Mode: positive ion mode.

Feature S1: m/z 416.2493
strong (>30%): 89.0598 [C4H9O2+] 117.0547 [C5H9O3+] 133.0860
medium (5-30%): 87.0442 [C4H7O2+] 99.0805 [C6H11O+] 103.0390 [C4H7O3+] 161.0811 [C7H13O4+] 177.1123 [C8H17O4+] 205.1074 [C9H17O5+] 371.2279 [C16H35O9+ loss of CH3NO] 399.2217 [C17H35O10+ loss of NH3]
weak (<5%): 283.1752 [C12H27O7+] 399.2611
Result: Likely formula C17H34O10 ([M+NH4]+, ion C17H38NO10+). Confidence 0.96. RT = 4.3 min.
Ranked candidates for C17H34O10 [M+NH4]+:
- COC(=O)COCCOCCOCCOCCOCCOCCOCCO 0.21
- O=COCCOCCOCCOCCOCCOCCOCCOCCO (in silico) 0.10
- O=C(O)CCOCCOCCOCCOCCOCCOCCOCCO 0.05
- something else 0.64

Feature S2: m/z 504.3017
strong (>30%): 99.0441 [C5H7O2+]
medium (5-30%): 89.0598 [C4H9O2+] 103.0391 [C4H7O3+] 117.0547 [C5H9O3+] 133.0860 161.0810 [C7H13O4+]
Result: Likely formula C21H42O12 ([M+NH4]+, ion C21H46NO12+). Class: Carboxylic acids and derivatives. Confidence 0.94. RT = 4.4 min.
Ranked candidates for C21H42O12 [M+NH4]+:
- O=C(O)CCOCCOCCOCCOCCOCCOCCOCCOCCOCCO 0.26
- O=C(CCOCCOCCOCCOCCOCCOCCOCCOCCO)OCCO (in silico) 0.07
- something else 0.67

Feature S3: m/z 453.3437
strong (>30%): 114.0914 [C6H12NO+] 209.1650 [C12H21N2O+] 322.2491 [C18H32N3O2+] 435.3333 [C24H43N4O3+ loss of H2O] 453.3439 [C24H45N4O4+ precursor]
medium (5-30%): 96.0808 [C6H10N+] 113.1074 [C6H13N2+] 226.1916 [C12H24N3O+] 227.1755 [C12H23N2O2+] 228.1597 [C12H22NO3+] 340.2599 [C18H34N3O3+]
weak (<5%): 339.2758 [C18H35N4O2+]
Result: The ion is C24H45N4O4+. Class: Lactams. Confidence 0.99. RT = 4.4 min

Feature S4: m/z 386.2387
strong (>30%): 87.0442 [C4H7O2+] 89.0598 [C4H9O2+] 127.0755 [C7H11O2+] 133.0860 351.2018 [C16H31O8+ loss of H2O + NH3]
medium (5-30%): 85.0650 [C5H9O+] 99.0442 [C5H7O2+] 103.0391 [C4H7O3+] 117.0547 [C5H9O3+] 129.0911 [C7H13O2+] 131.0339 [C5H7O4+] 131.0704 [C6H11O3+] 157.0861 [C8H13O3+] 175.0968 [C8H15O4+] 177.1126 [C8H17O4+] 201.1124 [C10H17O4+] 219.1230 263.1496 369.2129 [C16H33O9+ loss of NH3]
weak (<5%): 245.1384 333.1912 [C16H29O7+ loss of 2 H2O + NH3]
Result: Likely formula C16H32O9 ([M+NH4]+, ion C16H36NO9+). Confidence 0.98. RT = 4.4 min

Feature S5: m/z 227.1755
strong (>30%): 100.1121 [C6H14N+] 209.1650 [C12H21N2O+ loss of H2O] 227.1756 [C12H23N2O2+ precursor]
medium (5-30%): 153.0547 213.0759
Result: The ion is C12H23N2O2+. Confidence 1.00. RT = 4.4 min

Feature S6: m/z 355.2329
strong (>30%): 89.0598 [C4H9O2+] 99.0805 [C6H11O+] 133.0860 143.1068 [C8H15O2+]
medium (5-30%): 81.0701 [C6H9+] 83.0857 [C6H11+] 87.0442 [C4H7O2+] 161.1174 [C8H17O3+] 177.1123 [C8H17O4+] 195.1229 [C8H19O5+] 355.2338 [C16H35O8+ precursor]
weak (<5%): 99.0441 [C5H7O2+] 107.0704 [C4H11O3+]
Result: Likely formula C16H34O8 ([M+H]+, ion C16H35O8+). Class: Organooxygen compounds. Confidence 0.98. RT = 4.4 min.
Ranked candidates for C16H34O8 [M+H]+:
- CCC(CO)(COCCOCCO)COCCOCCOCCO (in silico) 0.15
- something else 0.85

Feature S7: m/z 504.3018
strong (>30%): 99.0442 [C5H7O2+]
medium (5-30%): 89.0598 [C4H9O2+] 103.0390 [C4H7O3+] 117.0547 [C5H9O3+] 133.0861 161.0810 [C7H13O4+]
weak (<5%): 87.0441 [C4H7O2+] 239.1492 [C10H23O6+]
Result: Likely formula C21H42O12 ([M+NH4]+, ion C21H46NO12+). Class: Carboxylic acids and derivatives. Confidence 0.94. RT = 4.5 min.
Ranked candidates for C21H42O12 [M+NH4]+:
- O=C(O)CCOCCOCCOCCOCCOCCOCCOCCOCCOCCO 0.26
- O=C(CCOCCOCCOCCOCCOCCOCCOCCOCCO)OCCO (in silico) 0.07
- something else 0.67

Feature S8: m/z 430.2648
strong (>30%): 103.0391 [C4H7O3+] 117.0547 [C5H9O3+] 127.0755 [C7H11O2+]
medium (5-30%): 87.0442 [C4H7O2+] 89.0598 [C4H9O2+] 103.0754 [C5H11O2+] 133.0860 157.0861 [C8H13O3+] 161.0810 [C7H13O4+] 239.1490 [C10H23O6+] 395.2280 [C18H35O9+ loss of H2O + NH3]
weak (<5%): 147.0652 [C6H11O4+] 201.1123 [C10H17O4+]
Result: Likely formula C18H36O10 ([M+NH4]+, ion C18H40NO10+). Confidence 0.93. RT = 4.5 min

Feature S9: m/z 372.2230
strong (>30%): 81.0701 [C6H9+] 87.0442 [C4H7O2+] 89.0598 [C4H9O2+] 99.0441 [C5H7O2+] 99.0805 [C6H11O+] 133.0860 143.1068 [C8H15O2+] 355.2331
medium (5-30%): 83.0857 [C6H11+] 101.0597 [C5H9O2+] 107.0704 [C4H11O3+] 115.0391 [C5H7O3+] 117.0546 [C5H9O3+] 151.0966 [C6H15O4+] 177.1122 [C8H17O4+] 187.1329 [C10H19O3+] 195.1228 [C8H19O5+] 203.0913 [C9H15O5+] 205.1437 [C10H21O4+] 249.1697 [C12H25O5+] 291.1440 [C13H23O7+ loss of C2H11NO2] 293.1957 [C14H29O6+ loss of CH5NO3] 305.1598 [C14H25O7+ loss of CH9NO2] 337.2229
weak (<5%): 103.0755 [C5H11O2+] 141.0547 [C7H9O3+] 159.0654 [C7H11O4+]
Result: The ion is C15H34NO9+. This ion alone may not settle the call. Confidence 0.92. RT = 4.5 min

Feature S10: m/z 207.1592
strong (>30%): 117.0911 [C6H13O2+ loss of C4H10O2]
medium (5-30%): 91.0754 [C4H11O2+] 99.0805 [C6H11O+] 115.0754 131.1067 [C7H15O2+ loss of C3H8O2] 175.1331 [C9H19O3+ loss of CH4O]
Result: The ion is C10H23O4+. Class: Organooxygen compounds. Confidence 1.00. RT = 4.5 min

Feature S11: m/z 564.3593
strong (>30%): 89.0598 [C4H9O2+] 133.0860
medium (5-30%): 87.0442 [C4H7O2+] 177.1123 [C8H17O4+] 547.3327 [C24H51O13+ loss of NH3]
weak (<5%): 131.0704 [C6H11O3+]
Result: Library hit: dodecaethylene glycol; C24H50O13; [M+NH4]+; C(COCCOCCOCCOCCO)OCCOCCOCCOCCOCCOCCOCCO. Compound class: Organooxygen compounds. RT = 4.5 min

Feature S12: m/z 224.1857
strong (>30%): 117.0910 [C6H13O2+] 131.1067 [C7H15O2+ loss of C3H11NO2] 207.1592 [C10H23O4+ loss of NH3]
medium (5-30%): 91.0754 [C4H11O2+] 99.0805 [C6H11O+] 115.0754 [C6H11O2+] 175.1330 [C9H19O3+ loss of CH7NO]
Result: Likely formula C10H22O4 ([M+NH4]+, ion C10H26NO4+). Class: Organooxygen compounds. Confidence 0.98. RT = 4.5 min.
Ranked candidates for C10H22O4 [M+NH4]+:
- COCC(C)OCC(C)OCC(C)O 0.08
- 3-[3-(3-methoxypropoxy)propoxy]propan-1-ol, COCCCOCCCOCCCO 0.07
- 1-[1-(2-methoxypropoxy)propan-2-yloxy]propan-2-ol, COC(C)COCC(C)OCC(C)O 0.07
- 1-[2-(2-methoxypropoxy)propoxy]propan-2-ol, COC(C)COC(C)COCC(C)O 0.03
- something else 0.75

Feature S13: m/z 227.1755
strong (>30%): 100.1121 [C6H14N+] 209.1651 [C12H21N2O+ loss of H2O] 227.1757 [C12H23N2O2+ precursor]
medium (5-30%): 153.0547 213.0759
Result: The ion is C12H23N2O2+. Confidence 1.00. RT = 4.5 min

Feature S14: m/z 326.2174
strong (>30%): 87.0442 [C4H7O2+] 89.0598 [C4H9O2+] 163.0967 [C7H15O4+]
medium (5-30%): 77.0600 [C3H9O2+] 85.0650 [C5H9O+] 99.0441 [C5H7O2+] 103.0754 [C5H11O2+] 107.0704 [C4H11O3+] 113.0598 [C6H9O2+] 117.0547 [C5H9O3+] 119.0703 [C5H11O3+] 127.0756 [C7H11O2+] 129.0909 [C7H13O2+] 131.0704 [C6H11O3+] 133.0860 141.0911 [C8H13O2+] 173.1174 [C9H17O3+] 291.1803 [C14H27O6+ loss of H2O + NH3]
weak (<5%): 103.0390 [C4H7O3+] 157.1224 [C9H17O2+]
Result: Likely formula C14H28O7 ([M+NH4]+, ion C14H32NO7+). Confidence 0.97. RT = 4.5 min

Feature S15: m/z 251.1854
strong (>30%): 117.0911 [C6H13O2+]
medium (5-30%): 99.0806 [C6H11O+] 175.1331 [C9H19O3+ loss of C3H8O2] 251.1856 [C12H27O5+ precursor]
weak (<5%): 81.0701 [C6H9+] 135.1018 [C6H15O3+] 205.1220 233.1171
Result: Likely formula C12H26O5 ([M+H]+, ion C12H27O5+). Class: Organooxygen compounds. Confidence 0.96. RT = 4.5 min.
Ranked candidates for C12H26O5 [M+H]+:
- CC(O)COCC(C)OC(C)COCC(C)O 0.29
- Tetrapropylene glycol, CC(O)COC(C)COC(C)COC(C)CO 0.18
- CC(O)COC(C)COCC(C)OCC(C)O 0.17
- 1-[2-[2-(2-hydroxypropoxy)propoxy]propoxy]propan-2-ol, CC(O)COCC(C)OCC(C)OCC(C)O 0.09
- 3-[3-[3-(3-hydroxypropoxy)propoxy]propoxy]propan-1-ol, OCCCOCCCOCCCOCCCO 0.09
- something else 0.18

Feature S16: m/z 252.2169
strong (>30%): 117.0911 [C6H13O2+] 131.1068 [C7H15O2+] 207.1593 [C10H23O4+ loss of C2H7N]
medium (5-30%): 175.1331 [C9H19O3+ loss of C3H11NO] 189.1485 [C10H21O3+ loss of C2H9NO] 252.2171 [C12H30NO4+ precursor]
Result: Likely formula C12H26O4 ([M+NH4]+, ion C12H30NO4+). Class: Organooxygen compounds. Confidence 0.92. RT = 4.6 min

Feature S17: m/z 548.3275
strong (>30%): 99.0441 [C5H7O2+]
medium (5-30%): 89.0598 [C4H9O2+] 117.0547 [C5H9O3+] 133.0860
weak (<5%): 161.0809 [C7H13O4+]
Result: Likely formula C23H46O13 ([M+NH4]+, ion C23H50NO13+). Confidence 0.96. RT = 4.6 min.
Ranked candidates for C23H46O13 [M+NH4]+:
- O=C(O)CCOCCOCCOCCOCCOCCOCCOCCOCCOCCOCCO 0.13
- O=C(CCOCCOCCOCCOCCOCCOCCOCCOCCOCCO)OCCO (in silico) 0.08
- something else 0.79

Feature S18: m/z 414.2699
strong (>30%): 89.0598 [C4H9O2+] 115.0754 [C6H11O2+]
medium (5-30%): 87.0442 [C4H7O2+] 99.0441 [C5H7O2+] 133.0860 159.1018 [C8H15O3+] 177.1124 [C8H17O4+]
Result: Likely formula C18H36O9 ([M+NH4]+, ion C18H40NO9+). Class: Organooxygen compounds. Confidence 0.92. RT = 4.6 min.
Ranked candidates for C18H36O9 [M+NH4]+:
- C=COCCOCCOCCOCCOCCOCCOCCOCCO 0.46
- CCCC(=O)OCCOCCOCCOCCOCCOCCOCCO 0.05
- 1,4,7,10,13,16,19,22,25-nonaoxacycloheptacosane, C1COCCOCCOCCOCCOCCOCCOCCOCCO1 0.03
- something else 0.46

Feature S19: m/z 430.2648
strong (>30%): 87.0442 [C4H7O2+] 89.0598 [C4H9O2+] 103.0391 [C4H7O3+] 117.0547 [C5H9O3+] 127.0754 [C7H11O2+] 133.0861
medium (5-30%): 99.0442 [C5H7O2+] 103.0754 [C5H11O2+] 131.0704 [C6H11O3+] 157.0861 [C8H13O3+] 161.0812 [C7H13O4+] 175.0966 [C8H15O4+] 177.1119 [C8H17O4+] 201.1120 [C10H17O4+] 395.2277 [C18H35O9+ loss of H2O + NH3] 413.2429
weak (<5%): 85.0650 [C5H9O+] 129.0907 [C7H13O2+] 147.0654 [C6H11O4+] 219.1231 [C10H19O5+] 263.1486
Result: Likely formula C18H36O10 ([M+NH4]+, ion C18H40NO10+). Confidence 0.93. RT = 4.6 min

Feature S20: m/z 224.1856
strong (>30%): 131.1067 [C7H15O2+ loss of C3H11NO2] 207.1592 [C10H23O4+ loss of NH3]
medium (5-30%): 117.0911 [C6H13O2+] 189.1487 [C10H21O3+ loss of H2O + NH3]
weak (<5%): 175.1330 [C9H19O3+ loss of CH7NO]
Result: Likely formula C10H22O4 ([M+NH4]+, ion C10H26NO4+). Class: Organooxygen compounds. Confidence 0.99. RT = 4.6 min.
Ranked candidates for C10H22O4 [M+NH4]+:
- COCC(C)OCC(C)OCC(C)O 0.08
- 3-[3-(3-methoxypropoxy)propoxy]propan-1-ol, COCCCOCCCOCCCO 0.07
- 1-[1-(2-methoxypropoxy)propan-2-yloxy]propan-2-ol, COC(C)COCC(C)OCC(C)O 0.07
- 1-[2-(2-methoxypropoxy)propoxy]propan-2-ol, COC(C)COC(C)COCC(C)O 0.03
- something else 0.75

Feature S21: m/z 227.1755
strong (>30%): 100.1121 [C6H14N+] 209.1650 [C12H21N2O+ loss of H2O] 227.1756 [C12H23N2O2+ precursor]
weak (<5%): 83.0857 [C6H11+]
Result: The ion is C12H23N2O2+. Confidence 1.00. RT = 4.6 min

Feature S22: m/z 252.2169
strong (>30%): 131.1068 [C7H15O2+] 207.1593 [C10H23O4+ loss of C2H7N]
medium (5-30%): 117.0910 [C6H13O2+] 252.2166 [C12H30NO4+ precursor]
weak (<5%): 189.1487 [C10H21O3+ loss of C2H9NO]
Result: Likely formula C12H26O4 ([M+NH4]+, ion C12H30NO4+). Class: Organooxygen compounds. Confidence 0.92. RT = 4.7 min

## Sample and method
Source given for the study: environmental samples
Acquired on: Q Exactive
Preparation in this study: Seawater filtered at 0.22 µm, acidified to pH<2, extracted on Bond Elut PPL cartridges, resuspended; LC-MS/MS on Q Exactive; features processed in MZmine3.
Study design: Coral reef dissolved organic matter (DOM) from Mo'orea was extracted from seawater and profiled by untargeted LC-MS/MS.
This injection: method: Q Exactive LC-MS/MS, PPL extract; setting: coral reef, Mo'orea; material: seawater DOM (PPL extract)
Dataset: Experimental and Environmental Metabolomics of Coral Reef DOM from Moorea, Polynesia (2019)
